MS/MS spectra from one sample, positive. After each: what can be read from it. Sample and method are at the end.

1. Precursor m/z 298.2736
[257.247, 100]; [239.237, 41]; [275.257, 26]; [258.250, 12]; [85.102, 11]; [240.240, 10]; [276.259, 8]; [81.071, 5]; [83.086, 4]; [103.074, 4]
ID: The ion is C18H36NO2+. tR 10.0 min.
Annotated peaks: 83.086: C6H11+ | 85.102: C6H13+ | 103.074: C5H11O2+ (loss of C13H25N) | 239.237: C16H31O+ (loss of C2H5NO) | 257.247: C16H33O2+ (loss of C2H3N)

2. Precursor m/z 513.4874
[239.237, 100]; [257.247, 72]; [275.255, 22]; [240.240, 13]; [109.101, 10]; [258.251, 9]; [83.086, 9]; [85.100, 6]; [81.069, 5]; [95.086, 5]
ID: The ion is C32H65O4+. tR 10.0 min.
Annotated peaks: 81.069: C6H9+ | 83.086: C6H11+ | 85.100: C6H13+ | 109.101: C8H13+ | 239.237: C16H31O+ | 257.247: C16H33O2+

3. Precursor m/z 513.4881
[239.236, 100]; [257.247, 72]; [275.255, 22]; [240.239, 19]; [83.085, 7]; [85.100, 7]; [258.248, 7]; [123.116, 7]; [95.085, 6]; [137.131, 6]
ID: The ion is C32H65O4+. tR 10.0 min.
Annotated peaks: 83.085: C6H11+ | 85.100: C6H13+ | 95.085: C7H11+ | 123.116: C9H15+ | 137.131: C10H17+ | 239.236: C16H31O+ | 257.247: C16H33O2+

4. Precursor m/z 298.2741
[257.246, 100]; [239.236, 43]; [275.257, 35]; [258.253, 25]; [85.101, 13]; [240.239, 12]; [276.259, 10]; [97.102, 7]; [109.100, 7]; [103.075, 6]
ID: The ion is C18H36NO2+. tR 10.0 min.
Annotated peaks: 85.101: C6H13+ | 103.075: C5H11O2+ (loss of C13H25N) | 239.236: C16H31O+ (loss of C2H5NO) | 257.246: C16H33O2+ (loss of C2H3N)

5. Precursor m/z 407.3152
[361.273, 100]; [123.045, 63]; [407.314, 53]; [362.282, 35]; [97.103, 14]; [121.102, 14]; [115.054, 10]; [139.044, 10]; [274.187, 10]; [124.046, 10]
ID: The ion is C25H43O4+. tR 9.9 min.
Annotated peaks: 115.054: C9H7+ | 123.045: C7H7O2+ | 361.273: C23H37O3+ (loss of C2H6O) | 362.282: C23H38O3+• | 407.314: C25H43O4+ (precursor)

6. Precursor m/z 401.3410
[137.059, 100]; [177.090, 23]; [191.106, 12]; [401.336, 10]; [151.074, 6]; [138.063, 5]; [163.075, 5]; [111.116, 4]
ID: The ion is C27H45O2+. Likely class: Prenol lipids. tR 10.0 min.
Annotated peaks: 111.116: C8H15+ | 137.059: C8H9O2+ | 163.075: C10H11O2+ | 177.090: C11H13O2+ | 191.106: C12H15O2+ | 401.336: C27H45O2+ (precursor)
Possible structures for C27H44O2 [M+H]+ (probability): CC(=CCCC1(C)CCc2cc(O)cc(C)c2O1)CCCC(C)CCCC(C)C 0.30 | none of these 0.70

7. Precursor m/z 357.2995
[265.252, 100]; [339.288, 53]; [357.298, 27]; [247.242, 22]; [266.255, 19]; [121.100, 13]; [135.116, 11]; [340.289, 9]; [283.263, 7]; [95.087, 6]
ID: Lipid MG 18:1 (C21H40O4, [M+H]+), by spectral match. (monoacylglycerol). tR 9.6 min.
Annotated peaks: 121.100: C9H13+ | 135.116: C10H15+ | 247.242: C18H31+ (loss of C3H10O4) | 265.252: C18H33O+ (loss of C3H8O3) | 283.263: C18H35O2+ (loss of C3H6O2) | 339.288: C21H39O3+ (loss of H2O) | 357.298: C21H41O4+ (precursor)

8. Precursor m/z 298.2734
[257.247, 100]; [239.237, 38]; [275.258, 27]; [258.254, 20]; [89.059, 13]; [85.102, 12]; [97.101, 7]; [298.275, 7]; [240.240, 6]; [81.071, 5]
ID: The ion is C18H36NO2+. tR 10.0 min.
Annotated peaks: 85.102: C6H13+ | 97.101: C7H13+ | 239.237: C16H31O+ (loss of C2H5NO) | 257.247: C16H33O2+ (loss of C2H3N) | 298.275: C18H36NO2+ (precursor)

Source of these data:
Organism or sample type: Mus musculus
Acquired on: Bruker impact HD (Q-TOF)
Sample metadata: material: feces; time: embryonic day 17.5
Study: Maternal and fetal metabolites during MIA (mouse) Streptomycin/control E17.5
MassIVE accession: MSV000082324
